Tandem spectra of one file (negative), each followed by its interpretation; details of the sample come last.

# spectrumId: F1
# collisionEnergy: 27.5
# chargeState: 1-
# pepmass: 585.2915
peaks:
57.0345 | 3 C3H5O-
59.0138 | 100 C2H3O2-
61.9881 | 2
71.0139 | 22 C3H3O2-
73.0296 | 7 C3H5O2-
83.0139 | 4 C4H3O2-
85.0295 | 9 C4H5O2-
89.0246 | 6 C3H5O3-
95.0141 | 2 C5H3O2-
99.0445 | 2
101.0244 | 7 C4H5O3-
113.0247 | 12 C5H5O3-
115.0034 | 4 C4H3O4-
119.0359 | 2 C4H7O4-
133.0144 | 6
146.0441 | 2
296.2774 | 2
315.3289 | 2
442.6501 | 3
480.3022 | 2
481.2805 | 50 C26H41O8-
499.2937 | 17 C26H43O9- (C3H2O3 lost)
527.9986 | 3
581.3422 | 3
585.2981 | 6 C29H45O12- (precursor)
//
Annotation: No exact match. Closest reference: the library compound, C=C1C(OC2OC(CO)C(O)C(O)C2O)CC2C(C)(C)C(O)CCC2(C)C1CCC(C)=CCOC(=O)CC(=O)O ([M-H]- 569.2967), shifted by +15.9949 (+O). So [M-H]- of C29H46O12. Likely change: an extra oxygen (hydroxylated or oxidized form). The link is tentative. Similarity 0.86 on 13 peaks.

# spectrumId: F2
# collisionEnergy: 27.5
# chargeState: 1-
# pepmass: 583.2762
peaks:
57.0345 | 4
59.0138 | 100 C2H3O2-
61.9884 | 15
71.0138 | 10 C3H3O2-
73.0294 | 6 C3H5O2-
73.0331 | 1
85.0295 | 3
85.0659 | 1
89.0244 | 2
101.0243 | 7 C4H5O3-
113.0244 | 4
133.0149 | 2
135.0458 | 3
137.0242 | 2
161.0463 | 2
177.0193 | 2
204.2309 | 1
209.0456 | 2
247.0299 | 1
263.1460 | 1
281.1952 | 1
287.8438 | 1
323.7020 | 1
335.2221 | 5
479.2659 | 4 C26H39O8-
497.2751 | 14
539.2854 | 53
540.2886 | 4
543.7798 | 2
//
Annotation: Ion formula C29H43O12-; adduct and structure open. Class: Prenol lipids.

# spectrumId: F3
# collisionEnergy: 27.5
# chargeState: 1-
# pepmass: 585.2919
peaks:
57.0345 | 2
59.0138 | 100 C2H3O2-
60.0172 | 2
61.9883 | 4
71.0139 | 9 C3H3O2-
71.0959 | 4
73.0295 | 5 C3H5O2-
83.0140 | 2
85.0296 | 2
89.0245 | 4
96.9604 | 3
99.0097 | 2
99.9256 | 9
101.0244 | 8 C4H5O3-
113.0245 | 6 C5H5O3-
115.9208 | 16
116.9287 | 63
117.9290 | 4
119.0348 | 3
123.0454 | 3
125.0974 | 3
137.0976 | 6 C9H13O-
151.1125 | 14 C10H15O-
153.1285 | 3
161.0456 | 2
167.1072 | 2
169.1236 | 5 C10H17O2-
283.1077 | 2
337.2000 | 3
337.2387 | 56 C20H33O4-
338.2425 | 2
373.7059 | 2
465.2822 | 2
481.2806 | 2
541.1769 | 2
541.3044 | 9 C28H45O10- (CO2 lost)
//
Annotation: Ion formula C29H45O12-; adduct and structure open.

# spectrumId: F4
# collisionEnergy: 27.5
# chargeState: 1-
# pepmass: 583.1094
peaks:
57.0345 | 11 C3H5O-
59.0138 | 1
61.9883 | 7
71.0138 | 14 C3H3O2-
83.0138 | 2
109.0296 | 3
115.0037 | 27 C4H3O4-
123.0453 | 1
125.0244 | 100 C6H5O3-
126.0280 | 2
133.0142 | 5 C4H5O5-
133.0293 | 1
135.0453 | 8 C8H7O2-
137.0249 | 1
145.0293 | 4 C9H5O2-
147.0458 | 1
149.0244 | 1
150.0317 | 2
151.0399 | 2
161.0244 | 8 C9H5O3-
164.0111 | 2
165.0190 | 1
175.0398 | 3
177.0190 | 7 C9H5O4-
178.0267 | 1
179.0344 | 1
187.0399 | 2
271.0611 | 15 C15H11O5-
287.0563 | 5 C15H11O6-
297.0770 | 4 C17H13O5-
301.0728 | 2
313.0722 | 2
358.1158 | 2
423.1082 | 42 C23H19O8-
424.1122 | 3
583.1095 | 2 C28H23O14- (precursor)
//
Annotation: C28H23O14-; most likely C28H24O14 as [M-H]-. No structure assigned.
Candidates for C28H24O14 [M-H]-, with the chance of each: 0.19 O=C(O)CC(OC(=O)C1C(c2ccc(O)c(O)c2)Oc2cc(O)cc3c2C1C(O)C(c1ccc(O)c(O)c1)O3)C(=O)O (in silico); 0.81 not listed

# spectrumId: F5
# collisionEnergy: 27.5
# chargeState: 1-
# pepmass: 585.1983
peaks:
59.0139 | 4
61.9883 | 38
71.0137 | 4
115.0039 | 2
121.0297 | 4 C7H5O2-
122.0375 | 2
123.0452 | 3
133.0142 | 2
133.0296 | 3
134.0374 | 62 C8H6O2-•
136.0166 | 3
137.0245 | 10 C7H5O3-
139.0401 | 2
149.0245 | 8 C8H5O3-
149.0608 | 18 C9H9O2-
150.0324 | 15 C8H6O3-•
151.0402 | 10 C8H7O3-
164.0475 | 2
165.0557 | 9 C9H9O3-
178.0271 | 37 C9H6O4-•
179.0713 | 2
181.0506 | 6 C9H9O4-
192.0428 | 6
193.0505 | 100 C10H9O4-
194.0534 | 2
195.0656 | 3
207.0662 | 8 C11H11O4-
329.1035 | 3
341.1034 | 2
359.1133 | 2
389.1250 | 3
443.1352 | 3
537.1796 | 3
549.1777 | 3
567.1844 | 6
585.1980 | 11 C30H33O12- (precursor)
//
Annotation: Ion formula C30H33O12-; adduct and structure open.

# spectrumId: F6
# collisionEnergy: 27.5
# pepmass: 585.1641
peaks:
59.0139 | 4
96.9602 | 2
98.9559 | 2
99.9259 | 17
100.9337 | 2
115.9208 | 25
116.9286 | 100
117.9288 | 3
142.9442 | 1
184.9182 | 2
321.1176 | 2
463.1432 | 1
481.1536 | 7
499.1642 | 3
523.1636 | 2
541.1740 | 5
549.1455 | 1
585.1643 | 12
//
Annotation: No annotation.

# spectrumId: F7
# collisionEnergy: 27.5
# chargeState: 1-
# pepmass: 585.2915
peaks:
53.9608 | 3
59.0138 | 100 C2H3O2-
61.9882 | 12
71.0139 | 15 C3H3O2-
73.0296 | 5 C3H5O2-
85.0296 | 7 C4H5O2-
89.0246 | 9 C3H5O3-
96.9600 | 4
101.0242 | 5 C4H5O3-
113.0242 | 5 C5H5O3-
115.0034 | 5 C4H3O4-
133.0141 | 10
135.0455 | 5
187.0755 | 3
283.0988 | 4
391.4617 | 3
481.2810 | 22 C26H41O8-
499.2924 | 14 C26H43O9- (C3H2O3 lost)
//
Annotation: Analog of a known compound (C=C1C(OC2OC(CO)C(O)C(O)C2O)CC2C(C)(C)C(O)CCC2(C)C1CCC(C)=CCOC(=O)CC(=O)O); mass difference +15.9949, +O. Likely C29H46O12, observed as [M-H]-. Suggests an extra oxygen (hydroxylated or oxidized form). The formula is firmer than the structure. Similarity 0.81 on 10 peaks.

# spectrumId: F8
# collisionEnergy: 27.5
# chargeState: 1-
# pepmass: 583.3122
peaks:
59.0138 | 100 C2H3O2-
61.9883 | 1
71.0138 | 4
73.0296 | 1
85.0297 | 1
89.0244 | 2
101.0244 | 2
113.0245 | 3
161.0459 | 1
463.2711 | 6 C26H39O7-
481.2808 | 2
//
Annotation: Ion formula C30H47O11-; adduct and structure open.

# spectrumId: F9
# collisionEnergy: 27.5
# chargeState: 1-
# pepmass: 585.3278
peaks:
59.0138 | 100 C2H3O2-
61.9883 | 1
71.0138 | 3
73.0294 | 1
78.9590 | 2
83.0140 | 1
85.0294 | 2
101.0244 | 2
113.0245 | 3
116.9284 | 2
465.2854 | 15
466.2924 | 1
483.2958 | 6
525.3060 | 3
//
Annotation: Ion formula C30H49O11-; adduct and structure open. Class: Prenol lipids.

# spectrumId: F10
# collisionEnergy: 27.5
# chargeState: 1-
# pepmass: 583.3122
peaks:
59.0138 | 100 C2H3O2-
61.9883 | 3
71.0139 | 4 C3H3O2-
73.0294 | 2
78.9591 | 2
83.0142 | 1
85.0296 | 2
89.0246 | 1
96.9601 | 5
101.0243 | 3
113.0247 | 2
161.0459 | 1
335.2252 | 1
463.2692 | 7
481.2805 | 3
//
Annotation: Ion formula C30H47O11-; adduct and structure open.

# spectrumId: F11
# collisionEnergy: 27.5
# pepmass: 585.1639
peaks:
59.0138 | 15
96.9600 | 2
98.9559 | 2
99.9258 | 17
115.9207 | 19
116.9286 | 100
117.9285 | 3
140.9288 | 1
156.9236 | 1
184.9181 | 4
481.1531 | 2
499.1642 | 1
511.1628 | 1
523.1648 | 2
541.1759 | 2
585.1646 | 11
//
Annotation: Not annotated.

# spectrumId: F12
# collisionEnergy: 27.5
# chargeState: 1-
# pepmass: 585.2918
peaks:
59.0138 | 100 C2H3O2-
60.0172 | 2
61.9883 | 11
71.0139 | 10 C3H3O2-
73.0294 | 4 C3H5O2-
85.0296 | 2
89.0245 | 5 C3H5O3-
96.9604 | 2
100.9325 | 2
101.0245 | 8 C4H5O3-
113.0243 | 7 C5H5O3-
133.0148 | 2
161.0448 | 3
198.8871 | 2
463.2702 | 3
481.2835 | 3
//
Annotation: Ion formula C29H45O12-; adduct and structure open. Class: Prenol lipids.

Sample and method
Species named by the depositors: Adiantum capillus-veneris
Mass spectrometer: Q Exactive
Data set: Reference metabolome of Adiantum capillus-veneris, several tissues, redundant spectra removed
